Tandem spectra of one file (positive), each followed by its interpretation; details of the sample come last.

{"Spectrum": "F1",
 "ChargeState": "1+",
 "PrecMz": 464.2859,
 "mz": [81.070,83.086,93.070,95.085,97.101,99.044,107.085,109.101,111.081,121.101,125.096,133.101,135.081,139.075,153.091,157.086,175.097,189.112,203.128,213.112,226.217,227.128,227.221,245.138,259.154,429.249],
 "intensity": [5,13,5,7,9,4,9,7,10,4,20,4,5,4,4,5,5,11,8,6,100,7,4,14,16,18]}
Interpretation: The ion is C22H42NO9+. (p = 1.00). Eluted at 239 s.
Assigned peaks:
81.070 C6H9+
83.086 C6H11+
93.070 C7H9+
95.085 C7H11+
97.101 C7H13+
99.044 C5H7O2+
107.085 C8H11+
109.101 C8H13+
111.081 C7H11O+
121.101 C9H13+
125.096 C8H13O+
133.101 C10H13+
135.081 C9H11O+
139.075 C8H11O2+
153.091 C9H13O2+
157.086 C8H13O3+
175.097 C8H15O4+
189.112 C9H17O4+
203.128 C10H19O4+
213.112 C11H17O4+
226.217 C14H28NO+
227.128 C12H19O4+
245.138 C12H21O5+
259.154 C13H23O5+
429.249 C22H37O8+ loss of H2O + NH3

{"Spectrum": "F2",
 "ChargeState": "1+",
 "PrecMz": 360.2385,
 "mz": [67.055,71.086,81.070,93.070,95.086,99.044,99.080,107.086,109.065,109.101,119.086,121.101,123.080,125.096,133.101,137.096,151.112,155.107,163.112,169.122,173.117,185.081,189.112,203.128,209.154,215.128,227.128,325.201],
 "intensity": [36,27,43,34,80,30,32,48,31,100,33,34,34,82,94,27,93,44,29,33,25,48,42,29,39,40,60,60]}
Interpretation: The ion is C18H34NO6+. (p = 0.96). Eluted at 240 s.
Assigned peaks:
67.055 C5H7+
71.086 C5H11+
81.070 C6H9+
93.070 C7H9+
95.086 C7H11+
99.044 C5H7O2+
99.080 C6H11O+
107.086 C8H11+
109.065 C7H9O+
109.101 C8H13+
119.086 C9H11+
121.101 C9H13+
123.080 C8H11O+
125.096 C8H13O+
133.101 C10H13+
137.096 C9H13O+
151.112 C10H15O+
155.107 C9H15O2+
163.112 C11H15O+
169.122 C10H17O2+
173.117 C9H17O3+
185.081 C9H13O4+
189.112 C9H17O4+
203.128 C10H19O4+
209.154 C13H21O2+
215.128 C11H19O4+
227.128 C12H19O4+
325.201 C18H29O5+ loss of H2O + NH3

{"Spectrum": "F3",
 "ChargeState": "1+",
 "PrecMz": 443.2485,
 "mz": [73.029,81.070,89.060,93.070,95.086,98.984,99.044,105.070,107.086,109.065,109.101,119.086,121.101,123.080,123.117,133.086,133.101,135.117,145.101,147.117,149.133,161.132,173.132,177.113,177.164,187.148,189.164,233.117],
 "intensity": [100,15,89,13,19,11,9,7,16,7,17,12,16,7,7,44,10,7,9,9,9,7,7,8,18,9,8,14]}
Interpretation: C19H39O11+; most likely C19H38O11 as [M+H]+. No structure assigned. (p = 0.76). Eluted at 240 s.
Chance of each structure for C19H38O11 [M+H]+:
O=C(O)CCOCCOCCOCCOCCOCCOCCOCCOCCO (0.11)
O=COCCOCCOCCOCCOCCOCCOCCOCCOCCO (in silico) (0.03)
none of these (0.86)
Assigned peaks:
73.029 C3H5O2+
81.070 C6H9+
89.060 C4H9O2+
93.070 C7H9+
95.086 C7H11+
99.044 C5H7O2+
105.070 C8H9+
107.086 C8H11+
109.065 C7H9O+
109.101 C8H13+
119.086 C9H11+
121.101 C9H13+
123.080 C8H11O+
123.117 C9H15+
133.086 C6H13O3+
133.101 C10H13+
135.117 C10H15+
145.101 C11H13+
147.117 C11H15+
149.133 C11H17+
161.132 C12H17+
173.132 C13H17+
177.113 C8H17O4+
177.164 C13H21+
187.148 C14H19+
189.164 C14H21+
233.117 C14H17O3+

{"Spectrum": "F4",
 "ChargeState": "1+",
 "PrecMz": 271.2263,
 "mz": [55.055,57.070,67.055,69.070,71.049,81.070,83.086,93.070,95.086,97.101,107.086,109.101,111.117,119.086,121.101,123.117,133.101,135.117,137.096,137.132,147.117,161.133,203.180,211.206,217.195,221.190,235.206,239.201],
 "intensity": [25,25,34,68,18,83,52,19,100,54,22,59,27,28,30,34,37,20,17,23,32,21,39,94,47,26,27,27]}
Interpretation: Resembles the [M+H]+ spectrum of FA 18:2;O (m/z 297.2424); the precursor differs by -C2H2. That gives C16H30O3 ([M+H]+). The formula is firmer than the structure. Eluted at 247 s.
Assigned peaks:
55.055 C4H7+
57.070 C4H9+
67.055 C5H7+
69.070 C5H9+
71.049 C4H7O+
81.070 C6H9+
83.086 C6H11+
93.070 C7H9+
95.086 C7H11+
97.101 C7H13+
107.086 C8H11+
109.101 C8H13+
111.117 C8H15+
119.086 C9H11+
121.101 C9H13+
123.117 C9H15+
133.101 C10H13+
135.117 C10H15+
137.132 C10H17+
147.117 C11H15+
217.195 C16H25+ loss of 3 H2O
235.206 C16H27O+ loss of 2 H2O

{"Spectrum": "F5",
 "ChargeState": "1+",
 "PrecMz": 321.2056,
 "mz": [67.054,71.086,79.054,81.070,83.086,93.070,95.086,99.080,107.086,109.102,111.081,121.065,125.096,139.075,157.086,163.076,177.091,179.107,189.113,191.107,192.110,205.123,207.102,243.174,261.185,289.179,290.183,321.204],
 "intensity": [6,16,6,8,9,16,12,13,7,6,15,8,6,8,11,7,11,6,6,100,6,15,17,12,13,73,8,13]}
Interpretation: The ion is C19H29O4+. (p = 0.99). Eluted at 248 s.
Assigned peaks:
67.054 C5H7+
71.086 C5H11+
79.054 C6H7+
81.070 C6H9+
83.086 C6H11+
93.070 C7H9+
95.086 C7H11+
99.080 C6H11O+
107.086 C8H11+
109.102 C8H13+
111.081 C7H11O+
121.065 C8H9O+
125.096 C8H13O+
139.075 C8H11O2+
157.086 C8H13O3+
163.076 C10H11O2+
177.091 C11H13O2+
179.107 C11H15O2+
191.107 C12H15O2+
205.123 C13H17O2+
207.102 C12H15O3+
243.174 C17H23O+ loss of C2H6O3
261.185 C17H25O2+ loss of C2H4O2
289.179 C18H25O3+ loss of CH4O
321.204 C19H29O4+ (precursor)

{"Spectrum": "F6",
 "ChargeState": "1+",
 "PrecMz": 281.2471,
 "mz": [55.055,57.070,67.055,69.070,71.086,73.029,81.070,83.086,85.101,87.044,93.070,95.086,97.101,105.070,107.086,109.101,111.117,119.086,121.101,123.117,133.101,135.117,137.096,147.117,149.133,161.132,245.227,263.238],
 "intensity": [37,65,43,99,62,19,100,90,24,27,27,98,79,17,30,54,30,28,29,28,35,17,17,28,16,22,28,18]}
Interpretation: The ion is C18H33O2+. Class: Fatty Acyls. (p = 1.00). Eluted at 248 s.
Assigned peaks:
55.055 C4H7+
57.070 C4H9+
67.055 C5H7+
69.070 C5H9+
71.086 C5H11+
73.029 C3H5O2+
81.070 C6H9+
83.086 C6H11+
85.101 C6H13+
87.044 C4H7O2+
93.070 C7H9+
95.086 C7H11+
97.101 C7H13+
105.070 C8H9+
107.086 C8H11+
109.101 C8H13+
111.117 C8H15+
119.086 C9H11+
121.101 C9H13+
123.117 C9H15+
133.101 C10H13+
135.117 C10H15+
137.096 C9H13O+
147.117 C11H15+
149.133 C11H17+
245.227 C18H29+ loss of 2 H2O
263.238 C18H31O+ loss of H2O

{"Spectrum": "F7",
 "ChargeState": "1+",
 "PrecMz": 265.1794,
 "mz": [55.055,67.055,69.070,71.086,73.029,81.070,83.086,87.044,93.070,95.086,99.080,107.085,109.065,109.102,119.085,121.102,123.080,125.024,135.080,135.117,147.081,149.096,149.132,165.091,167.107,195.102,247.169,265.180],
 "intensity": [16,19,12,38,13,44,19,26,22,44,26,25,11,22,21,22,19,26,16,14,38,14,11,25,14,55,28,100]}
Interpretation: The ion is C16H25O3+. (p = 0.98). Eluted at 250 s.
Assigned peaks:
55.055 C4H7+
67.055 C5H7+
69.070 C5H9+
71.086 C5H11+
73.029 C3H5O2+
81.070 C6H9+
83.086 C6H11+
87.044 C4H7O2+
93.070 C7H9+
95.086 C7H11+
99.080 C6H11O+
107.085 C8H11+
109.065 C7H9O+
109.102 C8H13+
119.085 C9H11+
121.102 C9H13+
123.080 C8H11O+
125.024 C6H5O3+
135.080 C9H11O+
135.117 C10H15+
147.081 C10H11O+
149.096 C10H13O+
149.132 C11H17+
165.091 C10H13O2+
167.107 C10H15O2+ loss of C6H10O
195.102 C11H15O3+ loss of C5H10
247.169 C16H23O2+ loss of H2O
265.180 C16H25O3+ (precursor)

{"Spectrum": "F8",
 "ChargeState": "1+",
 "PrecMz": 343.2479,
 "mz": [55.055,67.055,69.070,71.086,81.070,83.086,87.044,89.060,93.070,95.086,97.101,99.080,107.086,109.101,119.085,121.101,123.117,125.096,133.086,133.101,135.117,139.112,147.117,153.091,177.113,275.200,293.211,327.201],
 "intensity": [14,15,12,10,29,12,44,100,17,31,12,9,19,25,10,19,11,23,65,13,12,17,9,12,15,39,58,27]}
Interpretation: C19H35O5+; most likely C19H34O5 as [M+H]+. No structure assigned. (p = 0.97). Eluted at 251 s.
Assigned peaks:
55.055 C4H7+
67.055 C5H7+
69.070 C5H9+
71.086 C5H11+
81.070 C6H9+
83.086 C6H11+
87.044 C4H7O2+
93.070 C7H9+
95.086 C7H11+
97.101 C7H13+
99.080 C6H11O+
107.086 C8H11+
109.101 C8H13+
119.085 C9H11+
121.101 C9H13+
123.117 C9H15+
125.096 C8H13O+
133.101 C10H13+
135.117 C10H15+
139.112 C9H15O+
147.117 C11H15+
153.091 C9H13O2+
275.200 C18H27O2+ loss of CH8O3
293.211 C18H29O3+ loss of CH6O2

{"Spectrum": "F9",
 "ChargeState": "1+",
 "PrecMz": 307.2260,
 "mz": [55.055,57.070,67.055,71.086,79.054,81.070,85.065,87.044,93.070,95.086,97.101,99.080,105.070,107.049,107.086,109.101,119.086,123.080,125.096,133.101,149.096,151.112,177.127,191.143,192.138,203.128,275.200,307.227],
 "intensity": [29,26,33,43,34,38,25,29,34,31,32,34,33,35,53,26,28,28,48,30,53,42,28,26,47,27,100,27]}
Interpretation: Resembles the [M+H-2H2O]+ spectrum of FA 18:2;O3 (m/z 293.2111); the precursor differs by +CH2. That gives C19H31O3+. The link is tentative. Eluted at 252 s.
Assigned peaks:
55.055 C4H7+
67.055 C5H7+
79.054 C6H7+
81.070 C6H9+
93.070 C7H9+
95.086 C7H11+
97.101 C7H13+
105.070 C8H9+
107.049 C7H7O+
107.086 C8H11+
109.101 C8H13+
119.086 C9H11+
123.080 C8H11O+
125.096 C8H13O+
133.101 C10H13+
149.096 C10H13O+
151.112 C10H15O+
177.127 C12H17O+
275.200 C18H27O2+ loss of CH4O
307.227 C19H31O3+ (precursor)

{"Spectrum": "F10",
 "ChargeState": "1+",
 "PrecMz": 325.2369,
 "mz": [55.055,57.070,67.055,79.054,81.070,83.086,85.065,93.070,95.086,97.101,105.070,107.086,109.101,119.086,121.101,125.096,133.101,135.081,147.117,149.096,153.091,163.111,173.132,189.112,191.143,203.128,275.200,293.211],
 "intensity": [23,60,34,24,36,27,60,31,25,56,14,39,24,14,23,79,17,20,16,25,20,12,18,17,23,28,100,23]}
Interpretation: The ion is C19H33O4+. (p = 1.00). Eluted at 253 s.
Assigned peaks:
55.055 C4H7+
57.070 C4H9+
67.055 C5H7+
79.054 C6H7+
81.070 C6H9+
83.086 C6H11+
85.065 C5H9O+
93.070 C7H9+
95.086 C7H11+
97.101 C7H13+
105.070 C8H9+
107.086 C8H11+
109.101 C8H13+
119.086 C9H11+
121.101 C9H13+
125.096 C8H13O+
133.101 C10H13+
135.081 C9H11O+
147.117 C11H15+
149.096 C10H13O+
153.091 C9H13O2+
163.111 C11H15O+
173.132 C13H17+
189.112 C9H17O4+
191.143 C13H19O+
203.128 C10H19O4+
275.200 C18H27O2+ loss of CH6O2
293.211 C18H29O3+ loss of CH4O

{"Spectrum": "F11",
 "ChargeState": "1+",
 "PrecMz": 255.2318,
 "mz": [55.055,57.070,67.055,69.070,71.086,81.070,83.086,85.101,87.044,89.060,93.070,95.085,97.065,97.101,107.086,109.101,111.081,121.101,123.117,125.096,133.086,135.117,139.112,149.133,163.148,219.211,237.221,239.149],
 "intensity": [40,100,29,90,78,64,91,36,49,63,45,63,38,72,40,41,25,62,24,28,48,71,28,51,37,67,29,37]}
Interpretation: The ion is C16H31O2+. Class: Fatty Acyls. (p = 1.00). Eluted at 254 s.
Assigned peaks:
55.055 C4H7+
57.070 C4H9+
67.055 C5H7+
69.070 C5H9+
71.086 C5H11+
81.070 C6H9+
83.086 C6H11+
85.101 C6H13+
87.044 C4H7O2+
93.070 C7H9+
95.085 C7H11+
97.065 C6H9O+
97.101 C7H13+
107.086 C8H11+
109.101 C8H13+
111.081 C7H11O+
121.101 C9H13+
123.117 C9H15+
125.096 C8H13O+
135.117 C10H15+
139.112 C9H15O+
219.211 C16H27+ loss of 2 H2O
237.221 C16H29O+ loss of H2O

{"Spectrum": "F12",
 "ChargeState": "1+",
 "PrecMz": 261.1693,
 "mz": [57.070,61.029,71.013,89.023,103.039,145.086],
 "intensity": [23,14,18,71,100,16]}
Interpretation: C13H25O5+; most likely C13H24O5 as [M+H]+. No structure assigned. (p = 0.83). Eluted at 255 s.
Assigned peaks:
57.070 C4H9+
61.029 C2H5O2+
71.013 C3H3O2+
89.023 C3H5O3+
103.039 C4H7O3+
145.086 C7H13O3+

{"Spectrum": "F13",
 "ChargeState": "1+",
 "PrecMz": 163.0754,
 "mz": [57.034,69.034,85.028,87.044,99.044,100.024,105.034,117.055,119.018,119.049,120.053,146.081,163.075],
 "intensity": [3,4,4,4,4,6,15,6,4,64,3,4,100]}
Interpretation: The ion is C10H11O2+. May be an in-source fragment. (p = 1.00). Eluted at 255 s.
Assigned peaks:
57.034 C3H5O+
69.034 C4H5O+ loss of C6H6O
85.028 C4H5O2+ loss of C6H6
87.044 C4H7O2+ loss of C6H4
99.044 C5H7O2+ loss of C5H4
105.034 C7H5O+ loss of C3H6O
119.049 C8H7O+ loss of C2H4O
163.075 C10H11O2+ (precursor)

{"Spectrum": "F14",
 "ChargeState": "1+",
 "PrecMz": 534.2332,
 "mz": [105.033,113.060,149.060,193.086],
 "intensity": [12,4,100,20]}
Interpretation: C27H36NO10+; most likely C27H32O10 as [M+NH4]+. No structure assigned. Class: Benzene and substituted derivatives. (p = 0.97). Eluted at 258 s.
Chance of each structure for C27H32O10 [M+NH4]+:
O=C(CCCC(=O)OCCOCCOC(=O)c1ccccc1)OCCOCCOC(=O)c1ccccc1 (in silico) (0.20)
none of these (0.80)
Assigned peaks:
105.033 C7H5O+
113.060 C6H9O2+
149.060 C9H9O2+
193.086 C11H13O3+

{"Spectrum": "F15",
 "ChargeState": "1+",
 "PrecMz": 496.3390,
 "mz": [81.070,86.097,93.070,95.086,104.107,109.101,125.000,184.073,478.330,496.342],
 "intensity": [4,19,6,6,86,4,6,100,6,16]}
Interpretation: [M+H]+ of LPC 16:0, C24H50NO7P (rule-based lipid annotation). Eluted at 259 s.
Assigned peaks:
81.070 C6H9+
86.097 C5H12N+
93.070 C7H9+
95.086 C7H11+
104.107 C5H14NO+
109.101 C8H13+
125.000 C2H6O4P+
184.073 C5H15NO4P+
478.330 C24H49NO6P+ loss of H2O
496.342 C24H51NO7P+ (precursor)

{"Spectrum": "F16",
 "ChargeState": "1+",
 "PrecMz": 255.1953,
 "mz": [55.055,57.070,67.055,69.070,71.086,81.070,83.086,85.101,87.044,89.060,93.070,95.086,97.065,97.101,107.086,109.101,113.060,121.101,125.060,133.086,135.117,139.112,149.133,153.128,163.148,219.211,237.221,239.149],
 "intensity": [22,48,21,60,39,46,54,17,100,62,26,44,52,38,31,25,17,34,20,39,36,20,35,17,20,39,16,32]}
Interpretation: The ion is C15H27O3+. (p = 1.00). Eluted at 261 s.
Assigned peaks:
55.055 C4H7+
57.070 C4H9+
67.055 C5H7+
69.070 C5H9+
71.086 C5H11+
81.070 C6H9+
83.086 C6H11+
85.101 C6H13+
87.044 C4H7O2+
93.070 C7H9+
95.086 C7H11+
97.065 C6H9O+
97.101 C7H13+
107.086 C8H11+
109.101 C8H13+
113.060 C6H9O2+
121.101 C9H13+
125.060 C7H9O2+
135.117 C10H15+
139.112 C9H15O+
149.133 C11H17+
153.128 C10H17O+
163.148 C12H19+ loss of C3H8O3

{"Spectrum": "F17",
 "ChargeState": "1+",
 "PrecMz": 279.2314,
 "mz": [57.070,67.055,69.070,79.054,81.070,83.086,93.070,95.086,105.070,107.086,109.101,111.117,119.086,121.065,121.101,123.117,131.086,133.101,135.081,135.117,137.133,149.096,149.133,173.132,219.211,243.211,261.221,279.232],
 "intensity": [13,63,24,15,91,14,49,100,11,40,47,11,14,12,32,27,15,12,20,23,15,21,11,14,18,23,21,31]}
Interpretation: The ion is C18H31O2+. Class: Fatty Acyls. (p = 1.00). Eluted at 261 s.
Assigned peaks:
57.070 C4H9+
67.055 C5H7+
69.070 C5H9+
79.054 C6H7+
81.070 C6H9+
83.086 C6H11+
93.070 C7H9+
95.086 C7H11+
105.070 C8H9+
107.086 C8H11+
109.101 C8H13+
111.117 C8H15+
119.086 C9H11+
121.065 C8H9O+
121.101 C9H13+
123.117 C9H15+
131.086 C10H11+
133.101 C10H13+
135.081 C9H11O+
135.117 C10H15+
137.133 C10H17+
149.096 C10H13O+
149.133 C11H17+
219.211 C16H27+ loss of C2H4O2
243.211 C18H27+ loss of 2 H2O
261.221 C18H29O+ loss of H2O
279.232 C18H31O2+ (precursor)

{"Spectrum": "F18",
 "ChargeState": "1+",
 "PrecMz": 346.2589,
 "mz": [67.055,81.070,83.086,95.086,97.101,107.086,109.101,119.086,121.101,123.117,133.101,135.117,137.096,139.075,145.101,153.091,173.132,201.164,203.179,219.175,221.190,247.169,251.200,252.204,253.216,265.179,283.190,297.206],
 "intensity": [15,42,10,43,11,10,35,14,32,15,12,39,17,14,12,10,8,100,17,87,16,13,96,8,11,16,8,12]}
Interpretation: The ion is C18H36NO5+. (p = 1.00). Eluted at 262 s.
Assigned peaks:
67.055 C5H7+
81.070 C6H9+
83.086 C6H11+
95.086 C7H11+
97.101 C7H13+
107.086 C8H11+
109.101 C8H13+
119.086 C9H11+
121.101 C9H13+
123.117 C9H15+
133.101 C10H13+
135.117 C10H15+
137.096 C9H13O+
139.075 C8H11O2+
145.101 C11H13+
153.091 C9H13O2+
173.132 C13H17+
201.164 C15H21+
203.179 C15H23+
219.175 C15H23O+
221.190 C15H25O+
247.169 C16H23O2+ loss of C2H13NO3
251.200 C16H27O2+ loss of C2H9NO3
253.216 C16H29O2+ loss of C2H7NO3
265.179 C16H25O3+ loss of C2H11NO2
283.190 C16H27O4+ loss of C2H9NO
297.206 C17H29O4+ loss of CH7NO

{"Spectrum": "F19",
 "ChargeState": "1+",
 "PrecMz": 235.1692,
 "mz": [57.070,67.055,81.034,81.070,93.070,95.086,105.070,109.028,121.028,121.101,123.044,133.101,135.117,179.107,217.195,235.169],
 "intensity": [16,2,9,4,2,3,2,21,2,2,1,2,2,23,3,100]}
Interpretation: C15H23O2+; most likely C15H22O2 as [M+H]+. No structure assigned. (p = 1.00). Eluted at 264 s.
Chance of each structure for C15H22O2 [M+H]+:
3,5-Ditert-butyl-4-hydroxybenzaldehyde, CC(C)(C)c1cc(C=O)cc(C(C)(C)C)c1O (0.46)
4,6-ditert-butyl-1,3-benzodioxole, CC(C)(C)c1cc2c(c(C(C)(C)C)c1)OCO2 (0.04)
3,5-Di-tert-butylsalicylaldehyde, CC(C)(C)c1cc(C=O)c(O)c(C(C)(C)C)c1 (0.03)
none of these (0.47)
Assigned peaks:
57.070 C4H9+
67.055 C5H7+
81.034 C5H5O+
81.070 C6H9+
93.070 C7H9+
95.086 C7H11+
105.070 C8H9+
109.028 C6H5O2+
121.028 C7H5O2+
121.101 C9H13+
123.044 C7H7O2+
133.101 C10H13+
135.117 C10H15+
179.107 C11H15O2+ loss of C4H8
235.169 C15H23O2+ (precursor)

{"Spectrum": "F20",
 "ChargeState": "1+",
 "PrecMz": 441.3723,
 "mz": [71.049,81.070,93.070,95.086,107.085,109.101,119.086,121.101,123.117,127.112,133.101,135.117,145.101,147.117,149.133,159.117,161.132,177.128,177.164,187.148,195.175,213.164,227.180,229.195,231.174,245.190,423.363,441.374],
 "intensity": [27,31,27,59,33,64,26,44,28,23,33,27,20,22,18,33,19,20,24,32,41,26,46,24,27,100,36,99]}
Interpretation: The ion is C30H49O2+. (p = 1.00). Eluted at 265 s.
Assigned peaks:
71.049 C4H7O+
81.070 C6H9+
93.070 C7H9+
95.086 C7H11+
107.085 C8H11+
109.101 C8H13+
119.086 C9H11+
121.101 C9H13+
123.117 C9H15+
127.112 C8H15O+
133.101 C10H13+
135.117 C10H15+
145.101 C11H13+
147.117 C11H15+
149.133 C11H17+
159.117 C12H15+
161.132 C12H17+
177.128 C12H17O+
177.164 C13H21+
187.148 C14H19+
195.175 C13H23O+
213.164 C16H21+
227.180 C17H23+
229.195 C17H25+
231.174 C16H23O+
245.190 C17H25O+
423.363 C30H47O+ loss of H2O
441.374 C30H49O2+ (precursor)

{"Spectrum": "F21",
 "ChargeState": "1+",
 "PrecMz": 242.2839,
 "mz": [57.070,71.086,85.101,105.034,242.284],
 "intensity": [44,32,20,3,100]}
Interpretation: The ion is C16H36N+. Class: Organonitrogen compounds. (p = 1.00). Eluted at 265 s.
Assigned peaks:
57.070 C4H9+
71.086 C5H11+
85.101 C6H13+
242.284 C16H36N+ (precursor)

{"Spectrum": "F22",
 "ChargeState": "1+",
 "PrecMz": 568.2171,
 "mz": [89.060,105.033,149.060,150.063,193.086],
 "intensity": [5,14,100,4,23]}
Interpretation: C30H34NO10+; most likely C30H30O10 as [M+NH4]+. No structure assigned. (p = 0.99). Eluted at 268 s.
Chance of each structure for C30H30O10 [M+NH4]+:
O=C(OCCOCCOC(=O)c1ccccc1C(=O)OCCOCCOC(=O)c1ccccc1)c1ccccc1 (in silico) (0.19)
none of these (0.81)
Assigned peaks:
89.060 C4H9O2+
105.033 C7H5O+
149.060 C9H9O2+
193.086 C11H13O3+

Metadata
Source given for the study: environmental samples
MS platform: Q Exactive
Preparation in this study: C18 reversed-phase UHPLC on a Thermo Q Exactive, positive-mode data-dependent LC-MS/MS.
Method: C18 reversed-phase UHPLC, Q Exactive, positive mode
Dataset: EMP 500 Metabolomics
